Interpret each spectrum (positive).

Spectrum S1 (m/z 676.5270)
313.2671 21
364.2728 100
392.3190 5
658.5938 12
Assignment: Ion formula C37H75NO7P+; adduct and structure open. Class: Glycerophospholipids. Estimated probability 0.99. Retention 3450 s.

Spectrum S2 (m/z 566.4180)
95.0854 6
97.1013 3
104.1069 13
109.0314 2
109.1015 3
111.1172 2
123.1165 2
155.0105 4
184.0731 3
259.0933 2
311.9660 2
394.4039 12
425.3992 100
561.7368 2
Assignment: LPE 24:0, C29H60NO7P, [M+H]+; lysophosphatidylethanolamine by its class-specific fragments. Branching and the place of the chain on the backbone are not determined. Retention 2779 s.
Peak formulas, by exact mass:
- 95.0854: C7H11+
- 155.0105: C3H8O5P+
- 394.4039: C26H52NO+
- 425.3992: C27H53O3+

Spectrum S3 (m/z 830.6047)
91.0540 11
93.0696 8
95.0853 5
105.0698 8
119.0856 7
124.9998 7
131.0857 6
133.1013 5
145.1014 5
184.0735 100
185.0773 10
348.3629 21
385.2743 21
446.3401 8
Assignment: Ion formula C49H85NO7P+; adduct and structure open. Class: Glycerophospholipids. Estimated probability 0.99. Retention 3637 s.
Peak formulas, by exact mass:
- 91.0540: C7H7+
- 93.0696: C7H9+
- 95.0853: C7H11+
- 105.0698: C8H9+
- 119.0856: C9H11+
- 124.9998: C2H6O4P+
- 131.0857: C10H11+
- 133.1013: C10H13+
- 145.1014: C11H13+
- 184.0735: C5H15NO4P+
- 348.3629: C24H46N+
- 385.2743: C25H37O3+

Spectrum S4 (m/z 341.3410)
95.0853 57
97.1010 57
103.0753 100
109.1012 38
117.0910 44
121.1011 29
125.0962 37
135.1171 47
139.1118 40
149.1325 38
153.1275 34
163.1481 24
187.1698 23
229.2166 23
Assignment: Formula C22H44O2, ion [M+H]+. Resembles behenic-acid (CCCCCCCCCCCCCCCCCCCCCC(=O)O) but not peak for peak; possibly an isomer. In shorthand, FA 22:0. Branching and double-bond position are not determined by this spectrum. Retention 3268 s.
Peak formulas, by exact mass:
- 95.0853: C7H11+
- 97.1010: C7H13+
- 103.0753: C5H11O2+
- 109.1012: C8H13+
- 117.0910: C6H13O2+
- 121.1011: C9H13+
- 125.0962: C8H13O+
- 135.1171: C10H15+
- 139.1118: C9H15O+
- 149.1325: C11H17+
- 153.1275: C10H17O+
- 163.1481: C12H19+
- 187.1698: C11H23O2+
- 229.2166: C14H29O2+

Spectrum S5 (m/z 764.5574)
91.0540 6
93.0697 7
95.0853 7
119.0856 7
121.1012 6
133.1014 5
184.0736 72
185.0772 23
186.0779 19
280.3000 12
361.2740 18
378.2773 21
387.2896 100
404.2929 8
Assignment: Lipid: PC O-36:6 (C44H78NO7P, [M+H]+). Retention 3423 s.
Peak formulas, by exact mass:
- 91.0540: C7H7+
- 93.0697: C7H9+
- 95.0853: C7H11+
- 119.0856: C9H11+
- 121.1012: C9H13+
- 133.1014: C10H13+
- 184.0736: C5H15NO4P+
- 280.3000: C19H38N+
- 361.2740: C23H37O3+
- 378.2773: C19H41NO4P+
- 387.2896: C25H39O3+
- 404.2929: C21H43NO4P+

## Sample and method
Sample origin: Homo sapiens
Mass spectrometer: LTQ Orbitrap Velos
This injection: method: lipidomics, positive mode; treatment: icMERS-CoV infection; material: Calu-3 2B4 cells; time: 12 hours
Project: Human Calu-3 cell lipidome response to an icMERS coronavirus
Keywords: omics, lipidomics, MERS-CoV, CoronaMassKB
